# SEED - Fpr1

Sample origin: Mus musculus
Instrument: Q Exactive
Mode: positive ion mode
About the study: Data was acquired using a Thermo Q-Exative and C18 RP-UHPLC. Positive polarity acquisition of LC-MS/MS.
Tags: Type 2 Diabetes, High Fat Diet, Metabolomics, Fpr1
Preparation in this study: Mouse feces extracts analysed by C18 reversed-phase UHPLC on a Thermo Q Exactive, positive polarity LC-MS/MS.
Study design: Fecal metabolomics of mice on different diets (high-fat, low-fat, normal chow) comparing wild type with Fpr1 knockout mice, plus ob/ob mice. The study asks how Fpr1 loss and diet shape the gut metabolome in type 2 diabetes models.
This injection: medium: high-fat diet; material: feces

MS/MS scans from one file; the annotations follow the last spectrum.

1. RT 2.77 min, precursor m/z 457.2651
{70.0654 ... 78 = C4H8N+; 72.0810 ... 5 = C4H10N+; 86.0964 ... 25 = C5H12N+; 229.1546 ... 100 = C11H21N2O3+; 344.1813 ... 4 = C15H26N3O6+}
2. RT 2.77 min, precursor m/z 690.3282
{70.0654 ... 32 = C4H8N+; 86.0965 ... 5 = C5H12N+; 120.0807 ... 50 = C8H10N+; 153.1023 ... 14 = C8H13N2O+; 165.1023 ... 20 = C9H13N2O+; 187.1077 ... 100 = C8H15N2O3+; 188.1117 ... 5; 201.1054 ... 13 = C9H17N2OS+; 229.1006 ... 9; 242.0819 ... 5; 276.1337 ... 28 = C14H18N3O3+; 415.2001 ... 11}
3. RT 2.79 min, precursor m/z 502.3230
{70.0655 ... 16 = C4H8N+; 72.0810 ... 96 = C4H10N+; 84.0445 ... 6 = C4H6NO+; 86.0965 ... 100 = C5H12N+; 143.1178 ... 49 = C7H15N2O+; 171.1126 ... 47 = C8H15N2O2+; 185.1286 ... 5 = C9H17N2O2+; 185.1647 ... 20 = C10H21N2O+; 213.1597 ... 14 = C11H21N2O2+; 215.1396 ... 6 = C10H19N2O3+; 225.1599 ... 14 = C12H21N2O2+; 233.1493 ... 19 = C10H21N2O4+; 270.1811 ... 55 = C13H24N3O3+}
4. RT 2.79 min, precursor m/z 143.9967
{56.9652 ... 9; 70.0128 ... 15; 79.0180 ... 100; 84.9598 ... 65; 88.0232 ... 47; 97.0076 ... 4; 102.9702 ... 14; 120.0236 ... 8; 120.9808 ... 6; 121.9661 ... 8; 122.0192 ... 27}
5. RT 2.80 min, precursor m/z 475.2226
{70.0654 ... 80 = C4H8N+; 72.0811 ... 5 = C4H10N+; 86.0965 ... 18 = C5H12N+; 89.0599 ... 7 = C4H9O2+; 136.0757 ... 11 = C8H10NO+; 140.0682 ... 9; 171.0762 ... 16 = C7H11N2O3+; 229.1546 ... 100 = C11H21N2O3+; 230.1579 ... 7}

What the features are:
1 (457.2651): Ion C21H37N4O7+, likely [M+H]+ of C21H36N4O7; structure open. Likely class: Polypeptides.
2 (690.3282): Ion C32H48N7O8S+, likely [M+H]+ of C32H47N7O8S; structure open. Likely class: Polypeptides.
Possible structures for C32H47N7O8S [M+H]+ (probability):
  CSCCC(NC(=O)C1CCCN1C(=O)C(CCC(N)=O)NC(=O)C(N)Cc1ccccc1)C(=O)N1CCCC1C(=O)NC(C)C(=O)O (in silico) (0.15)
  something else (0.85)
3 (502.3230): The ion is C23H44N5O7+. Likely class: Carboxylic acids and derivatives.
4 (143.9967): Not annotated.
5 (475.2226): The ion is C20H35N4O7S+.
